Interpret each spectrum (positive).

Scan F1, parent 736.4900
(185.0768 159)
(184.0737 999) (C5H15NO4P+)
(125.0002 23)
(86.0967 125) (C5H12N+)
(81.0702 26)
(60.0815 25)
Result: The ion is C41H71NO8P+. Likely class: Glycerophospholipids. Estimated probability 0.91. tR 467 s.

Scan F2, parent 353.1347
(353.1375 52) (precursor)
(336.1079 203) (C16H18NO7+ loss of NH3)
(220.9993 25)
(177.1028 72) (C10H13N2O+)
(160.0760 999) (C10H10NO+)
(112.0511 27)
(97.0287 105) (C5H5O2+)
(70.0656 20)
Result: The ion is C16H21N2O7+. Estimated probability 1.00. tR 23 s.

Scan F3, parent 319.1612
(319.1623 999) (precursor)
(302.1354 57) (C12H20N3O6+ loss of NH3)
(301.1522 65) (C12H21N4O5+ loss of H2O)
(274.1413 41) (C11H20N3O5+ loss of CH3NO)
(256.1299 154) (C11H18N3O4+ loss of CH5NO2)
(204.0982 416) (C7H14N3O4+)
(158.0934 35) (C6H12N3O2+)
(156.0773 256) (C6H10N3O2+)
(144.0652 26) (C6H10NO3+)
(136.0759 37) (C8H10NO+)
(130.0504 39) (C5H8NO3+)
(129.1027 103) (C6H13N2O+)
(128.0709 31) (C6H10NO2+)
(116.0707 266) (C5H10NO2+)
(110.0715 216) (C5H8N3+)
(104.1072 130) (C5H14NO+)
(93.8887 27)
(84.0812 130) (C5H10N+)
(84.0447 153) (C4H6NO+)
(72.0814 30) (C4H10N+)
(70.0656 544) (C4H8N+)
(64.0669 24)
(60.0561 24)
Result: C12H23N4O6+; most likely C12H22N4O6 as [M+H]+. No structure assigned. Likely class: Carboxylic acids and derivatives. Estimated probability 0.88. tR 19 s.
Chance of each structure for C12H22N4O6 [M+H]+: 6% N=C(NCCCC(N)C(=O)O)NC(CCCC(=O)O)C(=O)O; 4% Imidazolone A, NC(CCCN=C1NC(=O)C(CC(O)C(O)CO)N1)C(=O)O; 90% something else

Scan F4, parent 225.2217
(225.2217 95) (precursor)
(190.0512 49)
(170.8419 46)
(127.1121 537) (C8H15O+ loss of C7H14)
(109.1017 314) (C8H13+)
(97.1014 72) (C7H13+)
(95.0859 233) (C7H11+)
(83.0860 62) (C6H11+)
(81.0703 204) (C6H9+)
(71.0860 70) (C5H11+)
(71.0496 79) (C4H7O+)
(69.0703 57) (C5H9+)
(67.0548 88) (C5H7+)
(62.0906 48)
(57.0705 999) (C4H9+)
Result: The ion is C15H29O+. Likely class: Fatty Acyls. Estimated probability 1.00. tR 389 s.

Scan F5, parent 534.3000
(475.2245 107)
(431.1890 49)
(184.0735 85)
(104.1072 999) (C5H14NO+)
(86.0967 170) (C5H12N+)
Result: Best formula C24H50NO6PS as [M+Na]+; not identified further. tR 372 s.

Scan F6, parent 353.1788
(353.1784 999) (precursor)
(336.1720 57)
(335.1681 965) (C19H27O3S+ loss of H2O)
(334.1710 51)
(333.1523 433)
(329.2011 55)
(311.1900 252)
(281.0968 48)
(256.0038 74)
(255.0678 47)
(135.1172 54) (C10H15+)
(117.0549 310) (C5H9O3+)
(107.0858 89) (C8H11+)
(99.0806 89) (C6H11O+)
(95.0856 165) (C7H11+)
(93.0701 59) (C7H9+)
(83.0858 77) (C6H11+)
(81.0703 242) (C6H9+)
(80.0350 54)
(71.0860 227) (C5H11+)
(69.0704 117) (C5H9+)
(67.0546 65) (C5H7+)
(57.0340 107) (C3H5O+)
(57.0190 37)
(55.0548 68) (C4H7+)
Result: Formula only (level 4): ion C19H29O4S+; adduct uncertain. tR 386 s.

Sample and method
Species: Mus musculus
Acquired on: Q Exactive
Preparation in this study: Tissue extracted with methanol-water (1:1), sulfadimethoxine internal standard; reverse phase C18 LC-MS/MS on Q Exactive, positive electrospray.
Sample: extract: methanol-water (1:1); material: ileum; method: reverse phase C18, positive ESI, Q Exactive
Study: ABX 3D Mouse Plates 1-16
Repository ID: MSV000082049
